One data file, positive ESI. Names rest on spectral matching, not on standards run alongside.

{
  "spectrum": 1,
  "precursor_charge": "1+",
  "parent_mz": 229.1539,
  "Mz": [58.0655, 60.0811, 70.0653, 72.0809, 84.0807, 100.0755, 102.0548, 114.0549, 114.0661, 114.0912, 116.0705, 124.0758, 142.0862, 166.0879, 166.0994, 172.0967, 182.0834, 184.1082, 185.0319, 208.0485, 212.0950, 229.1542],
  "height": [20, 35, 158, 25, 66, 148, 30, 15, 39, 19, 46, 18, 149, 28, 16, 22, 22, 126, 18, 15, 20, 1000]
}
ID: Composition C11H21N2O3+; not identified further. Retention time: 0.2 min.
Fragment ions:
- 58.0655: C3H8N+
- 60.0811: C3H10N+
- 70.0653: C4H8N+
- 72.0809: C4H10N+
- 84.0807: C5H10N+
- 100.0755: C5H10NO+
- 102.0548: C4H8NO2+
- 114.0549: C5H8NO2+
- 114.0912: C6H12NO+
- 116.0705: C5H10NO2+
- 124.0758: C7H10NO+
- 142.0862: C7H12NO2+ loss of C4H9NO
- 166.0994: C10H14O2+•
- 172.0967: C8H14NO3+ loss of C3H7N
- 229.1542: C11H21N2O3+ (precursor)

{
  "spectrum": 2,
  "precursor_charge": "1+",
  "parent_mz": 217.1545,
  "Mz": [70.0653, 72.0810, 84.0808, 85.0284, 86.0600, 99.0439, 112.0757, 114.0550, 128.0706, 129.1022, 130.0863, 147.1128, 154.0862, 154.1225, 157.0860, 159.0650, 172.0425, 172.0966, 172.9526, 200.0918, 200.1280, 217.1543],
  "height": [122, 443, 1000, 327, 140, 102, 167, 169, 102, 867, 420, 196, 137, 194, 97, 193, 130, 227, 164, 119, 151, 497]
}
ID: Ion C10H21N2O3+, likely [M+H]+ of C10H20N2O3; structure open. Likely class: Carboxylic acids and derivatives. Retention time: 0.4 min.
Fragment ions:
- 70.0653: C4H8N+
- 72.0810: C4H10N+
- 84.0808: C5H10N+
- 85.0284: C4H5O2+
- 86.0600: C4H8NO+
- 99.0439: C5H7O2+
- 112.0757: C6H10NO+
- 114.0550: C5H8NO2+
- 128.0706: C6H10NO2+ loss of C4H11NO
- 129.1022: C6H13N2O+ loss of C4H8O2
- 130.0863: C6H12NO2+ loss of C4H9NO
- 147.1128: C6H15N2O2+ loss of C4H6O
- 154.0862: C8H12NO2+ loss of C2H9NO
- 154.1225: C9H16NO+ loss of CH5NO2
- 157.0860: C8H13O3+ loss of C2H8N2
- 172.0966: C8H14NO3+ loss of C2H7N
- 200.1280: C10H18NO3+ loss of NH3
- 217.1543: C10H21N2O3+ (precursor)
Structure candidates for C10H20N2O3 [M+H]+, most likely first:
- 0.30 Lys-C4:0, CCCC(=O)NC(CCCCN)C(=O)O
- 0.03 Ornithine-C5:0, CCCCC(=O)NC(CCCN)C(=O)O
- 0.67 other

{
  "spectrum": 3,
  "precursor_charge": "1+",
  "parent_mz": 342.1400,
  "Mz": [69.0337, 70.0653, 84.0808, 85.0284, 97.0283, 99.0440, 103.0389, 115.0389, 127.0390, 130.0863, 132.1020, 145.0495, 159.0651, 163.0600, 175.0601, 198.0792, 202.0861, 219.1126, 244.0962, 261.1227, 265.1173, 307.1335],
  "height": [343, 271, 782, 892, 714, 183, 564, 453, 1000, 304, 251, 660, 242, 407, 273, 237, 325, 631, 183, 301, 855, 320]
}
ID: Composition C12H24NO10+; not identified further. Retention time: 0.3 min.
Fragment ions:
- 69.0337: C4H5O+
- 85.0284: C4H5O2+
- 97.0283: C5H5O2+
- 99.0440: C5H7O2+
- 103.0389: C4H7O3+
- 115.0389: C5H7O3+
- 127.0390: C6H7O3+
- 145.0495: C6H9O4+
- 159.0651: C7H11O4+
- 163.0600: C6H11O5+
- 175.0601: C7H11O5+

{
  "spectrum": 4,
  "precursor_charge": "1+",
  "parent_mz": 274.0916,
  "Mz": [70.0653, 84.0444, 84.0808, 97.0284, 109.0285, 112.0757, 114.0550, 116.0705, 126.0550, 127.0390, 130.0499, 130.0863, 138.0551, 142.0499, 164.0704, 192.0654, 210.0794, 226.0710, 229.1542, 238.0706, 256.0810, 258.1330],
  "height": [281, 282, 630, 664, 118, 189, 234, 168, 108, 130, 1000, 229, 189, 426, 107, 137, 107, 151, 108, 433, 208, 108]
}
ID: Best ion formula, uncertain: C11H16NO7+. Retention time: 0.4 min.
Fragment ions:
- 70.0653: C4H8N+
- 84.0444: C4H6NO+
- 84.0808: C5H10N+
- 97.0284: C5H5O2+
- 109.0285: C6H5O2+
- 112.0757: C6H10NO+
- 114.0550: C5H8NO2+
- 116.0705: C5H10NO2+
- 126.0550: C6H8NO2+
- 127.0390: C6H7O3+
- 130.0499: C5H8NO3+
- 130.0863: C6H12NO2+
- 138.0551: C7H8NO2+
- 142.0499: C6H8NO3+
- 164.0704: C9H10NO2+
- 192.0654: C10H10NO3+ loss of CH6O4
- 226.0710: C10H12NO5+ loss of CH4O2
- 238.0706: C11H12NO5+ loss of 2 H2O
- 256.0810: C11H14NO6+ loss of H2O

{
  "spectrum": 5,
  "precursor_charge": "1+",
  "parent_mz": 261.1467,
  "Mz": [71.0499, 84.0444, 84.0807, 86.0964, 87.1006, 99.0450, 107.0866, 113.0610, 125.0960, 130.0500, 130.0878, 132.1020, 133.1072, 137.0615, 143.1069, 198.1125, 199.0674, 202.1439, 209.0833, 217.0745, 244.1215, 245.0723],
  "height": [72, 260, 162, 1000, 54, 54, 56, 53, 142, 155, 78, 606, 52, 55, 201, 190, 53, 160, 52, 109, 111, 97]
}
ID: Ion C11H21N2O5+, likely [M+H]+ of C11H20N2O5; structure open. Likely class: Carboxylic acids and derivatives. Retention time: 0.8 min.
Fragment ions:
- 71.0499: C4H7O+
- 84.0444: C4H6NO+
- 84.0807: C5H10N+
- 86.0964: C5H12N+
- 99.0450: C5H7O2+
- 107.0866: C8H11+
- 130.0500: C5H8NO3+
- 132.1020: C6H14NO2+
- 143.1069: C8H15O2+
- 198.1125: C10H16NO3+ loss of CH5NO2
- 202.1439: C10H20NO3+ loss of CHNO2

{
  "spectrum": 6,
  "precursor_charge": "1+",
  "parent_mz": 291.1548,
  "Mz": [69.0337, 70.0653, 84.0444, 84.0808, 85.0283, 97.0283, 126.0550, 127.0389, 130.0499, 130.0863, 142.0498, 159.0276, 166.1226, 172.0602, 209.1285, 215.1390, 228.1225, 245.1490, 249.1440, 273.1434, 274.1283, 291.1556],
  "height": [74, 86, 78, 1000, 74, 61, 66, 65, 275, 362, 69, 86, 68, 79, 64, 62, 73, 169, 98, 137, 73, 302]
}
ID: Ion C12H23N2O6+, likely [M+H]+ of C12H22N2O6; structure open. Likely class: Carboxylic acids and derivatives. Retention time: 0.3 min.
Fragment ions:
- 69.0337: C4H5O+
- 70.0653: C4H8N+
- 84.0444: C4H6NO+
- 84.0808: C5H10N+
- 85.0283: C4H5O2+
- 97.0283: C5H5O2+
- 126.0550: C6H8NO2+
- 127.0389: C6H7O3+
- 130.0499: C5H8NO3+
- 130.0863: C6H12NO2+
- 142.0498: C6H8NO3+
- 159.0276: C6H7O5+
- 166.1226: C10H16NO+
- 172.0602: C7H10NO4+
- 209.1285: C11H17N2O2+ loss of CH6O4
- 215.1390: C10H19N2O3+ loss of C2H4O3
- 228.1225: C11H18NO4+ loss of CH5NO2
- 245.1490: C11H21N2O4+ loss of CH2O2
- 249.1440: C10H21N2O5+ loss of C2H2O
- 273.1434: C12H21N2O5+ loss of H2O
- 274.1283: C12H20NO6+ loss of NH3
- 291.1556: C12H23N2O6+ (precursor)
Structure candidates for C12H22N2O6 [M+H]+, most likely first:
- 0.10 CC(O)(CC(=O)O)CC(=O)NC(CCCCN)C(=O)O
- 0.07 CC(O)(CC(=O)O)CC(=O)NCCCCC(N)C(=O)O (in silico)
- 0.83 other

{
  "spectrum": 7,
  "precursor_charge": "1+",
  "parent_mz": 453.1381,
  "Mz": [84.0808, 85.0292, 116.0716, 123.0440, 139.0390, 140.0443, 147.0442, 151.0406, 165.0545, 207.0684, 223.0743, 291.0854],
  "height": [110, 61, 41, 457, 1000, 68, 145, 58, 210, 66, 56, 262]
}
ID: Level 2: Catechin 3-O-glucose | C21H24O11 | [M+H]+ | OCC1OC(OC2Cc3c(O)cc(O)cc3OC2c2ccc(O)c(O)c2)C(O)C(O)C1O No standard was run, so an isomer is possible. Compound class: Phenylpropanoids and polyketides > Flavonoids. Retention time: 0.6 min.
Fragment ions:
- 85.0292: C4H5O2+
- 123.0440: C7H7O2+
- 139.0390: C7H7O3+
- 147.0442: C9H7O2+
- 165.0545: C9H9O3+
- 291.0854: C15H15O6+

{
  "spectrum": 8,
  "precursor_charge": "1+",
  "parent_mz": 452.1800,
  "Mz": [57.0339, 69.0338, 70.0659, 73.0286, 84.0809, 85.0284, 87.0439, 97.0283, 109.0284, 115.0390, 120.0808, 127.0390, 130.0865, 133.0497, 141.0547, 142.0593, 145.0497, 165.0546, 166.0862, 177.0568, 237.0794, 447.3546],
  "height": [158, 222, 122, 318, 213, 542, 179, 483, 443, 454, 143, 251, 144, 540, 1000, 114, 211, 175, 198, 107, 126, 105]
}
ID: Composition C18H30NO12+; not identified further. Retention time: 0.4 min.
Fragment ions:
- 57.0339: C3H5O+
- 69.0338: C4H5O+
- 73.0286: C3H5O2+
- 85.0284: C4H5O2+
- 87.0439: C4H7O2+
- 97.0283: C5H5O2+
- 109.0284: C6H5O2+
- 115.0390: C5H7O3+
- 127.0390: C6H7O3+
- 133.0497: C5H9O4+
- 141.0547: C7H9O3+
- 145.0497: C6H9O4+
- 165.0546: C9H9O3+
- 166.0862: C9H12NO2+
- 177.0568: C13H7N+•
- 237.0794: C15H11NO2+•

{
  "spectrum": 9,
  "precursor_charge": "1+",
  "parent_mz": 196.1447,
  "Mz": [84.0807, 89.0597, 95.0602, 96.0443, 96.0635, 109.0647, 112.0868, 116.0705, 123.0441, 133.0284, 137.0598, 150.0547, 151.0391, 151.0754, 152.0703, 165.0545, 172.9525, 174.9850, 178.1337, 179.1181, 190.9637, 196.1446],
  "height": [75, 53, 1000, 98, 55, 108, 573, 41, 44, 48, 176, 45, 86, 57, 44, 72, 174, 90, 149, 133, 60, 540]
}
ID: Ion C10H18N3O+, likely [M+H]+ of C10H17N3O; structure open. Retention time: 0.6 min.
Fragment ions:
- 84.0807: C5H10N+
- 95.0602: C5H7N2+
- 96.0443: C5H6NO+
- 109.0647: C7H9O+ loss of C3H9N3
- 112.0868: C5H10N3+ loss of C5H8O
- 178.1337: C10H16N3+ loss of H2O
- 179.1181: C10H15N2O+ loss of NH3
- 196.1446: C10H18N3O+ (precursor)

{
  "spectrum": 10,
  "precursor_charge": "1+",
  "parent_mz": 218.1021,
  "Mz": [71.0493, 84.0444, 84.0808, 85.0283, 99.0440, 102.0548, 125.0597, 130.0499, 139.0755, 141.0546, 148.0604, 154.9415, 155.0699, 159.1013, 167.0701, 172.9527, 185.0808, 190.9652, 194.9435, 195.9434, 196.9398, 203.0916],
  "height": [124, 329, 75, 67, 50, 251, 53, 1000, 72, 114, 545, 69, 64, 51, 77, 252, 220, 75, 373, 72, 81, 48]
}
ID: Composition C9H16NO5+; not identified further. This ion alone may not settle the call. Retention time: 0.7 min.
Fragment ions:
- 71.0493: C4H7O+
- 84.0444: C4H6NO+
- 84.0808: C5H10N+
- 85.0283: C4H5O2+
- 99.0440: C5H7O2+
- 102.0548: C4H8NO2+
- 125.0597: C7H9O2+ loss of C2H7NO3
- 130.0499: C5H8NO3+ loss of C4H8O2
- 139.0755: C8H11O2+ loss of CH5NO3
- 141.0546: C7H9O3+ loss of C2H7NO2
- 148.0604: C5H10NO4+ loss of C4H6O
- 155.0699: C8H11O3+ loss of CH5NO2
- 159.1013: C8H15O3+ loss of CHNO2

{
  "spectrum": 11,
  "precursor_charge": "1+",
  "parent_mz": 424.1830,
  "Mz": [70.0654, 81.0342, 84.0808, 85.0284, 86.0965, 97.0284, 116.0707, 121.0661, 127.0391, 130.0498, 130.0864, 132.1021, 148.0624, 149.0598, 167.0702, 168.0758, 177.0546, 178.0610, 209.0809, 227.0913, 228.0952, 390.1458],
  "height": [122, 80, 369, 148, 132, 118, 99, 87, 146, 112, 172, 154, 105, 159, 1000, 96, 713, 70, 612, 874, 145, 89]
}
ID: Composition C17H30NO11+; not identified further. Retention time: 0.4 min.
Fragment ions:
- 81.0342: C5H5O+
- 85.0284: C4H5O2+
- 97.0284: C5H5O2+
- 127.0391: C6H7O3+
- 149.0598: C9H9O2+
- 167.0702: C9H11O3+
- 177.0546: C10H9O3+
- 209.0809: C11H13O4+
- 227.0913: C11H15O5+

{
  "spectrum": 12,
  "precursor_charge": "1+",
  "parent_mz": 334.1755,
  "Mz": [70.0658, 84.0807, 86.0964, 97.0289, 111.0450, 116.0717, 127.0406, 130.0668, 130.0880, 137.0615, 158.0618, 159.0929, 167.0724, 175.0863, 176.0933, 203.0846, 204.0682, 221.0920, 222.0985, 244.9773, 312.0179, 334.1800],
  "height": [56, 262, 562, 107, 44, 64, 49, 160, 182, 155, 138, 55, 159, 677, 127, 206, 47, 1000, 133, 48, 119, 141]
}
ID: Ion C17H24N3O4+, likely [M+H]+ of C17H23N3O4; structure open. Retention time: 0.8 min.
Fragment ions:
- 70.0658: C4H8N+
- 84.0807: C5H10N+
- 86.0964: C5H12N+
- 97.0289: C5H5O2+
- 111.0450: C6H7O2+
- 116.0717: C5H10NO2+
- 167.0724: C12H9N+•
- 175.0863: C10H11N2O+
- 176.0933: C10H12N2O+•
- 203.0846: C16H11+
- 221.0920: C11H13N2O3+
- 222.0985: C11H14N2O3+•
- 334.1800: C17H24N3O4+ (precursor)
Structure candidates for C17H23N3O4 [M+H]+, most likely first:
- 0.11 CC(C)CC(N)C(=O)NC(CC1C(=O)Nc2ccccc21)C(=O)O (in silico)
- 0.89 other

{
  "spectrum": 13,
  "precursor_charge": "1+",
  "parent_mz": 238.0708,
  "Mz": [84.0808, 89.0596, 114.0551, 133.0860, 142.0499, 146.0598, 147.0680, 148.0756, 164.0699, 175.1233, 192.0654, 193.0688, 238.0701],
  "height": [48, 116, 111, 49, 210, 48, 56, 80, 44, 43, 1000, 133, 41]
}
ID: Ion C11H12NO5+, likely [M+H]+ of C11H11NO5; structure open. Retention time: 0.8 min.
Fragment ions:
- 114.0551: C5H8NO2+
- 142.0499: C6H8NO3+ loss of C5H4O2
- 146.0598: C9H8NO+ loss of C2H4O4
- 148.0756: C9H10NO+ loss of C2H2O4
- 164.0699: C9H10NO2+ loss of C2H2O3
- 192.0654: C10H10NO3+ loss of CH2O2
- 238.0701: C11H12NO5+ (precursor)

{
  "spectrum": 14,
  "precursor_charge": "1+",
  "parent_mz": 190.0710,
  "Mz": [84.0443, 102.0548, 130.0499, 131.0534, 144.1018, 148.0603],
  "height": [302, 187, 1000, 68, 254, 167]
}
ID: Neutral formula C7H11NO5 ([M+H]+); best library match N-acetyl-dl-glutamic acid, SMILES CC(=O)NC(CCC(=O)O)C(=O)O. Stereochemistry is not determined. Retention time: 0.3 min.
Fragment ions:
- 84.0443: C4H6NO+
- 102.0548: C4H8NO2+ loss of C3H4O3
- 130.0499: C5H8NO3+ loss of C2H4O2
- 148.0603: C5H10NO4+ loss of C2H2O

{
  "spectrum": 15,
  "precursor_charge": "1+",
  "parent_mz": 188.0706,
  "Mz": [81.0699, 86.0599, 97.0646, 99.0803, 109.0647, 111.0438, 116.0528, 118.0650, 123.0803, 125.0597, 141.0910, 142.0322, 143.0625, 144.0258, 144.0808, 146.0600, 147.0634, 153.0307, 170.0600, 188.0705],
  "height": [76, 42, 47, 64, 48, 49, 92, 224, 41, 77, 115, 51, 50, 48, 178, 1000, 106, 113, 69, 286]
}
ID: Composition C11H10NO2+; not identified further. Retention time: 0.7 min.
Fragment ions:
- 111.0438: C6H7O2+ loss of C5H3N
- 118.0650: C8H8N+ loss of C3H2O2
- 144.0808: C10H10N+ loss of CO2
- 146.0600: C9H8NO+ loss of C2H2O
- 170.0600: C11H8NO+ loss of H2O
- 188.0705: C11H10NO2+ (precursor)

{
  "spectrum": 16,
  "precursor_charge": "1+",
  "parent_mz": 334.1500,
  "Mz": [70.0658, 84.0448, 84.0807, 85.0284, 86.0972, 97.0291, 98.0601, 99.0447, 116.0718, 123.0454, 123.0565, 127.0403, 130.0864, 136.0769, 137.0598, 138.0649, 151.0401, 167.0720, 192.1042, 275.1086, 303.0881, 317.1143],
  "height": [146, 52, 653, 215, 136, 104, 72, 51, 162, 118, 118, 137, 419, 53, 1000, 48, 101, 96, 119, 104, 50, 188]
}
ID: Composition C14H24NO8+; not identified further. Retention time: 0.6 min.
Fragment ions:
- 85.0284: C4H5O2+
- 97.0291: C5H5O2+
- 99.0447: C5H7O2+
- 137.0598: C8H9O2+
- 151.0401: C8H7O3+

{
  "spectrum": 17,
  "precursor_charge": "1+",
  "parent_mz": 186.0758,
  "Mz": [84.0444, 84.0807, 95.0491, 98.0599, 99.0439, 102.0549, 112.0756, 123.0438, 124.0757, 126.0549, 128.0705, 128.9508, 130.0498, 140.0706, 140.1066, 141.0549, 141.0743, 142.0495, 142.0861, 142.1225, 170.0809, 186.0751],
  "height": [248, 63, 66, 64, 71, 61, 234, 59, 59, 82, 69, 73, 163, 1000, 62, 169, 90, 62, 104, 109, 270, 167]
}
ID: Composition C8H12NO4+; not identified further. Retention time: 0.4 min.
Fragment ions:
- 84.0444: C4H6NO+
- 84.0807: C5H10N+
- 95.0491: C6H7O+ loss of C2H5NO3
- 98.0599: C5H8NO+ loss of C3H4O3
- 99.0439: C5H7O2+ loss of C3H5NO2
- 102.0549: C4H8NO2+ loss of C4H4O2
- 112.0756: C6H10NO+ loss of C2H2O3
- 123.0438: C7H7O2+ loss of CH5NO2
- 124.0757: C7H10NO+ loss of CH2O3
- 126.0549: C6H8NO2+ loss of C2H4O2
- 128.0705: C6H10NO2+ loss of C2H2O2
- 130.0498: C5H8NO3+ loss of C3H4O
- 140.0706: C7H10NO2+ loss of CH2O2
- 141.0549: C7H9O3+ loss of CH3NO
- 142.0495: C6H8NO3+ loss of C2H4O
- 142.0861: C7H12NO2+ loss of CO2
- 186.0751: C8H12NO4+ (precursor)

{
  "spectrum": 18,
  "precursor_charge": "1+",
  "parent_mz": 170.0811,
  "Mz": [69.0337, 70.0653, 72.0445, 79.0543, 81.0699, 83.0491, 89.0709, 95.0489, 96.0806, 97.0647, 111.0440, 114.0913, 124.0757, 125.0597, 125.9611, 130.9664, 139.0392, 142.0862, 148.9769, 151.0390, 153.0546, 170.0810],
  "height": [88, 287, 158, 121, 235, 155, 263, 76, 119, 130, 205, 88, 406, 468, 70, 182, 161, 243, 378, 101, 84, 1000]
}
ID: Composition C8H12NO3+; not identified further. Retention time: 0.5 min.
Fragment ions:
- 69.0337: C4H5O+
- 70.0653: C4H8N+
- 72.0445: C3H6NO+ loss of C5H6O2
- 79.0543: C6H7+ loss of C2H5NO3
- 81.0699: C6H9+ loss of C2H3NO3
- 83.0491: C5H7O+ loss of C3H5NO2
- 95.0489: C6H7O+ loss of C2H5NO2
- 96.0806: C6H10N+ loss of C2H2O3
- 97.0647: C6H9O+ loss of C2H3NO2
- 111.0440: C6H7O2+ loss of C2H5NO
- 114.0913: C6H12NO+ loss of C2O2
- 124.0757: C7H10NO+ loss of CH2O2
- 125.0597: C7H9O2+ loss of CH3NO
- 139.0392: C7H7O3+ loss of CH5N
- 142.0862: C7H12NO2+ loss of CO
- 153.0546: C8H9O3+ loss of NH3
- 170.0810: C8H12NO3+ (precursor)

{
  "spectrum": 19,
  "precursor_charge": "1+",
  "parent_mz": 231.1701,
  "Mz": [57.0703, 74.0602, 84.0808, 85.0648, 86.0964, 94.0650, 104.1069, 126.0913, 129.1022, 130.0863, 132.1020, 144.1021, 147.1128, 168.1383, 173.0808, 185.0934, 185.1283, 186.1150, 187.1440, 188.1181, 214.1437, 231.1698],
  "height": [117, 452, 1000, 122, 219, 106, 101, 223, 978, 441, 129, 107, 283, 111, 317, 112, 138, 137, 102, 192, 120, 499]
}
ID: Ion C11H23N2O3+, likely [M+H]+ of C11H22N2O3; structure open. Likely class: Carboxylic acids and derivatives. Retention time: 0.5 min.
Fragment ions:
- 57.0703: C4H9+
- 74.0602: C3H8NO+
- 84.0808: C5H10N+
- 85.0648: C5H9O+
- 86.0964: C5H12N+
- 94.0650: C6H8N+
- 104.1069: C5H14NO+
- 126.0913: C7H12NO+
- 129.1022: C6H13N2O+
- 130.0863: C6H12NO2+
- 132.1020: C6H14NO2+ loss of C5H9NO
- 144.1021: C7H14NO2+ loss of C4H9NO
- 147.1128: C6H15N2O2+ loss of C5H8O
- 168.1383: C10H18NO+ loss of CH5NO2
- 185.1283: C9H17N2O2+ loss of C2H6O
- 187.1440: C9H19N2O2+ loss of C2H4O
- 214.1437: C11H20NO3+ loss of NH3
- 231.1698: C11H23N2O3+ (precursor)
Structure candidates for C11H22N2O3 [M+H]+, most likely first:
- 0.11 6-amino-2-(3-methylbutanoylamino)hexanoic acid, CC(C)CC(=O)NC(CCCCN)C(=O)O
- 0.89 other

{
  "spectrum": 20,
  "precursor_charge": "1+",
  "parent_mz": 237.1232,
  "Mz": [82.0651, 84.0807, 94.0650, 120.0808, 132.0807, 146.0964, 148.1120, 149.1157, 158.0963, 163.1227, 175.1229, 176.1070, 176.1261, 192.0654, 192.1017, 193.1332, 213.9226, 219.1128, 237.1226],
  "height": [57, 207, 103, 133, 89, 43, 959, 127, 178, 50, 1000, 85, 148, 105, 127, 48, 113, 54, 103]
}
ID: Composition C12H17N2O3+; not identified further. Retention time: 0.5 min.
Fragment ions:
- 82.0651: C5H8N+
- 84.0807: C5H10N+
- 94.0650: C6H8N+
- 120.0808: C8H10N+
- 132.0807: C9H10N+
- 146.0964: C10H12N+ loss of C2H5NO3
- 148.1120: C10H14N+ loss of C2H3NO3
- 158.0963: C11H12N+ loss of CH5NO3
- 163.1227: C10H15N2+ loss of C2H2O3
- 175.1229: C11H15N2+ loss of CH2O3
- 176.1070: C11H14NO+ loss of CH3NO2
- 192.0654: C10H10NO3+ loss of C2H7N
- 192.1017: C11H14NO2+ loss of CH3NO
- 193.1332: C11H17N2O+ loss of CO2
- 219.1128: C12H15N2O2+ loss of H2O
- 237.1226: C12H17N2O3+ (precursor)
Structure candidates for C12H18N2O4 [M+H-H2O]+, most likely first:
- 0.25 pyrraline, NC(CCCCn1c(C=O)ccc1CO)C(=O)O
- 0.75 other

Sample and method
Organism or sample type: Homo sapiens
Mass spectrometer: Q Exactive
Preparation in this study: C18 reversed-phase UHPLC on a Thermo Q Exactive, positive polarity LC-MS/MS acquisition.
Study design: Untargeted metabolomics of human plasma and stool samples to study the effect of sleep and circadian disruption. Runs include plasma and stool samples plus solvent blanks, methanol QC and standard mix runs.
Material: feces
Method: C18 RP-UHPLC, positive mode, Q Exactive
Dataset: ONR HumanStudy
Tags: Sleep
